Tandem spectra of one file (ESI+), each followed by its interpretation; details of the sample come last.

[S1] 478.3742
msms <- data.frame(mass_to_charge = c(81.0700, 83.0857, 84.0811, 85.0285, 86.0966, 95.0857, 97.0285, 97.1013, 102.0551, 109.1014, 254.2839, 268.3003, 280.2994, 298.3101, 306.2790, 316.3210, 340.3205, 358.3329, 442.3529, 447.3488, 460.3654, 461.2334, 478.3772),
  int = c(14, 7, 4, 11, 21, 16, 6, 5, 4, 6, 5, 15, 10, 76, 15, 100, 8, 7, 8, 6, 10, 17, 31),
  ion = c("C6H9+", "C6H11+", "C5H10N+", "C4H5O2+", "C5H12N+", "C7H11+", "C5H5O2+", "C7H13+", "C4H8NO2+", "C8H13+", "C17H36N+", "C18H38N+", "C19H38N+", "C19H40NO+", NA, "C19H42NO2+", "C21H42NO2+", "C21H44NO3+", "C25H48NO5+ (loss of 2 H2O)", NA, "C25H50NO6+ (loss of H2O)", NA, "C25H52NO7+ (precursor)"))
Annotation: The ion is C25H52NO7+. Estimated probability 1.00. Eluted at 10.0 min.

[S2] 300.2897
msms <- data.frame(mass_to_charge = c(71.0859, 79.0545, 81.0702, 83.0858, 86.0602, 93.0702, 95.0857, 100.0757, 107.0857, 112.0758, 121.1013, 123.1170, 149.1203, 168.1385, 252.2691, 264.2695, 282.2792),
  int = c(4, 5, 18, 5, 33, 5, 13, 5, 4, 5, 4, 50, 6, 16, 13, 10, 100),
  ion = c("C5H11+", "C6H7+", "C6H9+", "C6H11+", "C4H8NO+", "C7H9+", "C7H11+", "C5H10NO+", "C8H11+", "C6H10NO+", "C9H13+", "C9H15+", NA, NA, "C17H34N+ (loss of CH4O2)", "C18H34N+ (loss of 2 H2O)", "C18H36NO+ (loss of H2O)"))
Annotation: C18H38NO2+; most likely C18H37NO2 as [M+H]+. No structure assigned. Estimated probability 1.00. Eluted at 10.0 min.

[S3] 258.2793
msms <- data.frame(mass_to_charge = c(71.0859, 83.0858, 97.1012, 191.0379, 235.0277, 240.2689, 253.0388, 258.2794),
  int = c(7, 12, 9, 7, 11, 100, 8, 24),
  ion = c("C5H11+", "C6H11+", "C7H13+", NA, NA, "C16H34N+ (loss of H2O)", NA, "C16H36NO+ (precursor)"))
Annotation: C16H36NO+; most likely C16H35NO as [M+H]+. No structure assigned. Estimated probability 0.95. Eluted at 10.1 min.
Structure candidates for C16H35NO [M+H]+, most likely first: 1-aminohexadecan-2-ol, CCCCCCCCCCCCCCC(O)CN: 30%; none of these: 70%

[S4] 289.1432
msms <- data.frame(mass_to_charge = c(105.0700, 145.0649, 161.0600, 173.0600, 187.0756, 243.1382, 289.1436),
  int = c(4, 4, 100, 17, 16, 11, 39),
  ion = c("C8H9+", "C10H9O+", "C10H9O2+", "C11H9O2+", "C12H11O2+", "C16H19O2+ (loss of CH2O2)", "C17H21O4+ (precursor)"))
Annotation: The ion is C17H21O4+. Estimated probability 1.00. Eluted at 10.1 min.

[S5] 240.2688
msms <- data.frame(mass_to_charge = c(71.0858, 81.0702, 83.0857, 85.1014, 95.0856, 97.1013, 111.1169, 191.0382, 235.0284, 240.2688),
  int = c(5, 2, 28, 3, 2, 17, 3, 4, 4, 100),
  ion = c("C5H11+", "C6H9+", "C6H11+", "C6H13+", "C7H11+", "C7H13+", "C8H15+", NA, NA, "C16H34N+ (precursor)"))
Annotation: The ion is C16H34N+. Estimated probability 1.00. Eluted at 10.1 min.

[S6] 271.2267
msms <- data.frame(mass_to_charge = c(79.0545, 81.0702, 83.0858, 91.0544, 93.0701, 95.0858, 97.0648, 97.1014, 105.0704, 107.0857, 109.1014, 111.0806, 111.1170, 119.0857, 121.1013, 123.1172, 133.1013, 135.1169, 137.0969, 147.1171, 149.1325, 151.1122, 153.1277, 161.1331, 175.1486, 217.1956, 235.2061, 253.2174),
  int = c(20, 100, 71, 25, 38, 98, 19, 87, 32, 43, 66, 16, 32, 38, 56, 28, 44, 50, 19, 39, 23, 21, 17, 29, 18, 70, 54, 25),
  ion = c("C6H7+", "C6H9+", "C6H11+", "C7H7+", "C7H9+", "C7H11+", "C6H9O+", "C7H13+", "C8H9+", "C8H11+", "C8H13+", "C7H11O+", NA, "C9H11+", "C9H13+", "C9H15+", "C10H13+", "C10H15+", "C9H13O+", "C11H15+", "C11H17+", NA, NA, NA, "C13H19+ (loss of C3H12O3)", "C16H25+ (loss of 3 H2O)", "C16H27O+ (loss of 2 H2O)", "C16H29O2+ (loss of H2O)"))
Annotation: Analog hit: Nephrosteranic acid | CCCCCCCCCCCC1OC(=O)C(C)C1C(=O)O | [M+H]+ | delta -27.9949 | -CO. Formula C16H30O3, [M+H]+. The scaffold is a hypothesis. Eluted at 10.2 min.

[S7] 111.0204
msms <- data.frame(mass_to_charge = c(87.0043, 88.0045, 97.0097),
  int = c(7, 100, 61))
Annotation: Unknown. Eluted at 10.2 min.

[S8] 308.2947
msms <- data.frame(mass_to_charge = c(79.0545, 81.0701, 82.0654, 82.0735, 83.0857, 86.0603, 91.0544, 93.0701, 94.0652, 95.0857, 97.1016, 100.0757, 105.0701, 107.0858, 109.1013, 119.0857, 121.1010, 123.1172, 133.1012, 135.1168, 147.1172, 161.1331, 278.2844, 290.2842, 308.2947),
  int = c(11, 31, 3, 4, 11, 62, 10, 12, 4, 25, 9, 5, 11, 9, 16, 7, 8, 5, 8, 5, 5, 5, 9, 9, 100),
  ion = c("C6H7+", "C6H9+", "C5H8N+", NA, "C6H11+", "C4H8NO+", "C7H7+", "C7H9+", "C6H8N+", "C7H11+", "C7H13+", "C5H10NO+", "C8H9+", "C8H11+", "C8H13+", "C9H11+", "C9H13+", "C9H15+", "C10H13+", "C10H15+", "C11H15+", "C12H17+", "C19H36N+ (loss of CH2O)", "C20H36N+ (loss of H2O)", "C20H38NO+ (precursor)"))
Annotation: The ion is C20H38NO+. Estimated probability 0.96. Eluted at 10.2 min.

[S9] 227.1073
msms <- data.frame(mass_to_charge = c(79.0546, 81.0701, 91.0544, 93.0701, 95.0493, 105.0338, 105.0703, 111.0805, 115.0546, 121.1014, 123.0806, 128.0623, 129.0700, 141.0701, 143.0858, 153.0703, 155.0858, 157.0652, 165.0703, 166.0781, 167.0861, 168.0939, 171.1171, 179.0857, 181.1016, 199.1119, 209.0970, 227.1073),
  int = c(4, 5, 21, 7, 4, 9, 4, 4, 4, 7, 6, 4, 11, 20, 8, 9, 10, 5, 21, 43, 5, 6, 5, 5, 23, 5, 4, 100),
  ion = c("C6H7+", "C6H9+", "C7H7+", "C7H9+", "C6H7O+", "C7H5O+", "C8H9+", "C7H11O+", "C9H7+", NA, "C8H11O+", "C10H8+•", "C10H9+ (loss of C5H6O2)", "C11H9+ (loss of C4H6O2)", "C11H11+ (loss of C4H4O2)", "C12H9+ (loss of C3H6O2)", "C12H11+ (loss of C3H4O2)", "C11H9O+ (loss of C4H6O)", "C13H9+ (loss of C2H6O2)", "C13H10+•", "C13H11+ (loss of C2H4O2)", "C13H12+•", "C13H15+ (loss of C2O2)", "C14H11+ (loss of CH4O2)", "C14H13+ (loss of CH2O2)", "C14H15O+ (loss of CO)", "C15H13O+ (loss of H2O)", "C15H15O2+ (precursor)"))
Annotation: The ion is C15H15O2+. Estimated probability 1.00. Eluted at 10.3 min.

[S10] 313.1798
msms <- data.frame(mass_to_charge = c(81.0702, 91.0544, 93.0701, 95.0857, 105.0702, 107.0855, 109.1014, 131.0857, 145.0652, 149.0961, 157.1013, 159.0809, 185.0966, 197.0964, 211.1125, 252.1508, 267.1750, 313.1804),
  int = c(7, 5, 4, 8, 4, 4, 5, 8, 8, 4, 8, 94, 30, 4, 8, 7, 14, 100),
  ion = c("C6H9+", "C7H7+", "C7H9+", "C7H11+", "C8H9+", "C8H11+", "C8H13+", "C10H11+", "C10H9O+", "C10H13O+", "C12H13+", "C11H11O+", "C13H13O+", "C14H13O+", "C15H15O+", NA, "C19H23O+ (loss of CH2O2)", "C20H25O3+ (precursor)"))
Annotation: The ion is C20H25O3+. Estimated probability 1.00. Eluted at 10.3 min.

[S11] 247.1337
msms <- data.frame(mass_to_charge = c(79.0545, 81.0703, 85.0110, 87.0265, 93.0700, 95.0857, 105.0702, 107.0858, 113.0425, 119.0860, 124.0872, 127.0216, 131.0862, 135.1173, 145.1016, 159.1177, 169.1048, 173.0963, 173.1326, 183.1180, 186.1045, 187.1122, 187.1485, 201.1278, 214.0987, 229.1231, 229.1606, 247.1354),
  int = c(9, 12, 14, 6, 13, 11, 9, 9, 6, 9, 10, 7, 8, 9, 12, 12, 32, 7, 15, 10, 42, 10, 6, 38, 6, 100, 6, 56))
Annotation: No annotation. Eluted at 10.4 min.

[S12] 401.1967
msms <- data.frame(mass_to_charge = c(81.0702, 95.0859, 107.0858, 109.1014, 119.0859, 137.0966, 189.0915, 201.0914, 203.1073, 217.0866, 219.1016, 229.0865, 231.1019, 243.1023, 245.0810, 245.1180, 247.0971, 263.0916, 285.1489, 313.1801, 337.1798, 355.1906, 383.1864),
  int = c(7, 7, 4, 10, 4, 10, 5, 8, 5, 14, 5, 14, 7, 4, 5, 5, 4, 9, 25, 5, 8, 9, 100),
  ion = c("C6H9+", "C7H11+", "C8H11+", "C8H13+", "C9H11+", "C9H13O+", "C12H13O2+", "C13H13O2+", "C13H15O2+", "C13H13O3+", "C13H15O3+", "C14H13O3+", "C14H15O3+", "C15H15O3+", "C14H13O4+", "C15H17O3+", "C14H15O4+", "C14H15O5+", "C18H21O3+", "C20H25O3+ (loss of C3H4O3)", "C22H25O3+ (loss of CH2O2 + H2O)", "C22H27O4+ (loss of CH2O2)", "C23H27O5+ (loss of H2O)"))
Annotation: The ion is C23H29O6+. Estimated probability 0.95. Eluted at 10.4 min.

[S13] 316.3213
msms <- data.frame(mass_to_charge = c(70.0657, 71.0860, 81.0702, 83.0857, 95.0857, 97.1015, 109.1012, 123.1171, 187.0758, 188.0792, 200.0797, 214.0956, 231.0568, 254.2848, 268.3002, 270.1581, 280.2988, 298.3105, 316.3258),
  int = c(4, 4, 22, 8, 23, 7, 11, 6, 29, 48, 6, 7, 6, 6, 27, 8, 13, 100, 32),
  ion = c("C4H8N+", "C5H11+", "C6H9+", "C6H11+", "C7H11+", "C7H13+", "C8H13+", "C9H15+", NA, NA, NA, NA, NA, "C17H36N+ (loss of C2H6O2)", "C18H38N+ (loss of CH4O2)", NA, NA, "C19H40NO+ (loss of H2O)", NA))
Annotation: The ion is C19H42NO2+. Estimated probability 0.93. Eluted at 10.5 min.

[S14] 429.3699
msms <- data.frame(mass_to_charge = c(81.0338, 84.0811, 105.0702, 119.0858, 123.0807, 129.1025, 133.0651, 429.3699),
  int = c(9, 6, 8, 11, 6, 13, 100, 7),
  ion = c("C5H5O+", "C5H10N+", "C8H9+", "C9H11+", "C8H11O+", "C6H13N2O+", "C9H9O+", "C24H49N2O4+ (precursor)"))
Annotation: C24H49N2O4+; most likely C24H48N2O4 as [M+H]+. No structure assigned. Estimated probability 0.77. Eluted at 10.6 min.
Structure candidates for C24H48N2O4 [M+H]+, most likely first: CCCCCCCCCCCCCCCC(O)CC(=O)NC(CCCCN)C(=O)O (in silico): 12%; CCCCCCCCCCCCCCCCC(O)CC(=O)NC(CCCN)C(=O)O (in silico): 4%; 6-amino-2-(12-hydroxyoctadecanoylamino)hexanoic acid, CCCCCCC(O)CCCCCCCCCCC(=O)NC(CCCCN)C(=O)O: 3%; none of these: 81%

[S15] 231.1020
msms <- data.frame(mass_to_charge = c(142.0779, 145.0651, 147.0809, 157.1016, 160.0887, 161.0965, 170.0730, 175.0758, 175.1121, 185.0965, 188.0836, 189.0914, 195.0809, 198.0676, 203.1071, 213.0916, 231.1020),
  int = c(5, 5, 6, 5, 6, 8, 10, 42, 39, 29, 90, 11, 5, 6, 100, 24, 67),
  ion = c(NA, "C10H9O+ (loss of C4H6O2)", "C10H11O+ (loss of C4H4O2)", "C12H13+ (loss of C2H2O3)", NA, "C11H13O+ (loss of C3H2O2)", NA, "C11H11O2+ (loss of C3H4O)", "C12H15O+ (loss of C2O2)", "C13H13O+ (loss of CH2O2)", "C12H12O2+•", "C12H13O2+ (loss of C2H2O)", "C14H11O+ (loss of 2 H2O)", NA, "C13H15O2+ (loss of CO)", "C14H13O2+ (loss of H2O)", "C14H15O3+ (precursor)"))
Annotation: The ion is C14H15O3+. Estimated probability 1.00. Eluted at 10.6 min.

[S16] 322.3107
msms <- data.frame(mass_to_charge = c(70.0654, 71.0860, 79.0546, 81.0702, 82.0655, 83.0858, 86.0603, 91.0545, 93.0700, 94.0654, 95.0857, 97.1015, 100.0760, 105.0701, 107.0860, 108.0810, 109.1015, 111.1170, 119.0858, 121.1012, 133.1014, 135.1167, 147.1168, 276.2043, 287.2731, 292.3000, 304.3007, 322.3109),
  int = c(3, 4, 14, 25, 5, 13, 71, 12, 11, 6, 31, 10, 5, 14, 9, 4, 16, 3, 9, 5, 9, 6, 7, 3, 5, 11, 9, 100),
  ion = c("C4H8N+", "C5H11+", "C6H7+", "C6H9+", "C5H8N+", "C6H11+", "C4H8NO+", "C7H7+", "C7H9+", "C6H8N+", "C7H11+", "C7H13+", "C5H10NO+", "C8H9+", "C8H11+", "C7H10N+", "C8H13+", "C8H15+", "C9H11+", "C9H13+", "C10H13+", "C10H15+", "C11H15+", NA, "C21H35+ (loss of H2O + NH3)", "C20H38N+ (loss of CH2O)", "C21H38N+ (loss of H2O)", "C21H40NO+ (precursor)"))
Annotation: The ion is C21H40NO+. Estimated probability 0.97. Eluted at 10.6 min.

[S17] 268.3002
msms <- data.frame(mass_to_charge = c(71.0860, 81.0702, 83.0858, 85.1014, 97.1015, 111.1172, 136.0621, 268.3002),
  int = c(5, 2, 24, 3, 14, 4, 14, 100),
  ion = c("C5H11+", "C6H9+", "C6H11+", "C6H13+", "C7H13+", "C8H15+", NA, "C18H38N+ (precursor)"))
Annotation: The ion is C18H38N+. Estimated probability 1.00. Eluted at 10.7 min.

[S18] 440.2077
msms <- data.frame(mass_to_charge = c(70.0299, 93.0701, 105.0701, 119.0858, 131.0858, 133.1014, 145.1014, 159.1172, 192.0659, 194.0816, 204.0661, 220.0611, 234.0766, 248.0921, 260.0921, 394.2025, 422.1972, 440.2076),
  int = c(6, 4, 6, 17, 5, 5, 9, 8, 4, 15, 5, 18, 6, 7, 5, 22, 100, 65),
  ion = c(NA, "C7H9+", "C8H9+", "C9H11+", "C10H11+", "C10H13+", "C11H13+", "C12H15+", "C10H10NO3+", "C10H12NO3+", "C11H10NO3+", "C11H10NO4+", "C12H12NO4+", "C13H14NO4+", "C14H14NO4+", "C24H28NO4+ (loss of CH2O2)", "C25H28NO5+ (loss of H2O)", "C25H30NO6+ (precursor)"))
Annotation: The ion is C25H30NO6+. Estimated probability 0.97. Eluted at 10.9 min.

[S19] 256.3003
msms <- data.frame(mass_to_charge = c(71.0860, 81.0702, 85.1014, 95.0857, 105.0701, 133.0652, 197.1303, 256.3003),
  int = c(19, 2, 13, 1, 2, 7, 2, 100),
  ion = c("C5H11+", NA, "C6H13+", NA, NA, NA, NA, "C17H38N+ (precursor)"))
Annotation: The ion is C17H38N+. Estimated probability 1.00. Eluted at 10.9 min.

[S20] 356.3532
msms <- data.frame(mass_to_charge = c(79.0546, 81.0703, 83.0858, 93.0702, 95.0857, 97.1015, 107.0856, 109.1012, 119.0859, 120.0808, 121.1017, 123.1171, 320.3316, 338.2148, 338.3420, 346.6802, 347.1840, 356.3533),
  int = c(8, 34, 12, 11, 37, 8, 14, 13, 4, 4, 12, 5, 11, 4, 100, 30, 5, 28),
  ion = c("C6H7+", "C6H9+", "C6H11+", "C7H9+", "C7H11+", "C7H13+", "C8H11+", "C8H13+", "C9H11+", NA, "C9H13+", "C9H15+", "C22H42N+ (loss of 2 H2O)", NA, "C22H44NO+ (loss of H2O)", NA, NA, "C22H46NO2+ (precursor)"))
Annotation: C22H46NO2+; most likely C22H45NO2 as [M+H]+. No structure assigned. Estimated probability 0.84. Eluted at 11.0 min.

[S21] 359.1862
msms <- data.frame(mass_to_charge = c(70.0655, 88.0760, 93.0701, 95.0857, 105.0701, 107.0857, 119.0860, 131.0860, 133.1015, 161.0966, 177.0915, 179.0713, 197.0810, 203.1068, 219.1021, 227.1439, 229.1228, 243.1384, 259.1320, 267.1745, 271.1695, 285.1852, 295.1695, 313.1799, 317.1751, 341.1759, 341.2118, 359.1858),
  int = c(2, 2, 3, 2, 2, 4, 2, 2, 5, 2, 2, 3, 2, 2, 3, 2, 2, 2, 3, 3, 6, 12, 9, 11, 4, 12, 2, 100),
  ion = c(NA, NA, "C7H9+", "C7H11+", "C8H9+", "C8H11+", "C9H11+", "C10H11+", "C10H13+", "C11H13O+", "C11H13O2+", "C10H11O3+", "C10H13O4+", "C13H15O2+", "C13H15O3+", "C16H19O+", "C15H17O2+", "C16H19O2+", "C16H19O3+", "C19H23O+ (loss of C2H4O4)", "C18H23O2+ (loss of C3H4O3)", "C19H25O2+ (loss of C2H2O3)", "C20H23O2+ (loss of CH2O2 + H2O)", "C20H25O3+ (loss of CH2O2)", "C19H25O4+ (loss of C2H2O)", "C21H25O4+ (loss of H2O)", NA, "C21H27O5+ (precursor)"))
Annotation: The ion is best explained as C21H27O5+. Eluted at 11.0 min.

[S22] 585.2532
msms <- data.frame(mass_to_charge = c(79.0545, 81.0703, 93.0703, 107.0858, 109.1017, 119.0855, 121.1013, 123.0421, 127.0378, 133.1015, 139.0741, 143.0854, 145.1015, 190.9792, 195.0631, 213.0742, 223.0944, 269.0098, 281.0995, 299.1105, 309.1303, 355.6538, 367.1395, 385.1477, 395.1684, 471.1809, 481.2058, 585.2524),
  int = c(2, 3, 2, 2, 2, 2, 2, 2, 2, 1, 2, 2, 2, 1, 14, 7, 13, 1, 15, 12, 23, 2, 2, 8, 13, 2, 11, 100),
  ion = c("C6H7+", "C6H9+", "C7H9+", "C8H11+", "C8H13+", "C9H11+", "C9H13+", "C5H8NaO2+", "C4H8NaO3+", "C10H13+", "C6H12NaO2+", "C11H11+", "C11H13+", "C3H4NaO8+", "C8H12NaO4+", "C8H14NaO5+", "C10H16NaO4+", NA, "C12H18NaO6+", "C12H20NaO7+", "C14H22NaO6+", NA, "C18H23O8+", "C16H26NaO9+", "C18H28NaO8+", NA, NA, "C26H42NaO13+ (precursor)"))
Annotation: C26H42NaO13+; most likely C26H42O13 as [M+Na]+. No structure assigned. Estimated probability 0.97. Eluted at 11.1 min.
Structure candidates for C26H42O13 [M+Na]+, most likely first: CCOC(=O)CC(C)OC(=O)CC(C)OC(=O)CC(C)OC(=O)CC(C)OC(=O)CC(C)OC(=O)CC(C)O (in silico): 15%; none of these: 85%

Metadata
Source given for the study: Solanum lycopersicum
Instrument: Q Exactive
Sample: extract: methanol-water (1:1); material: soil; method: Scherzo column, positive ESI, Q Exactive
Title: Tomato Endophyte Positive Mode
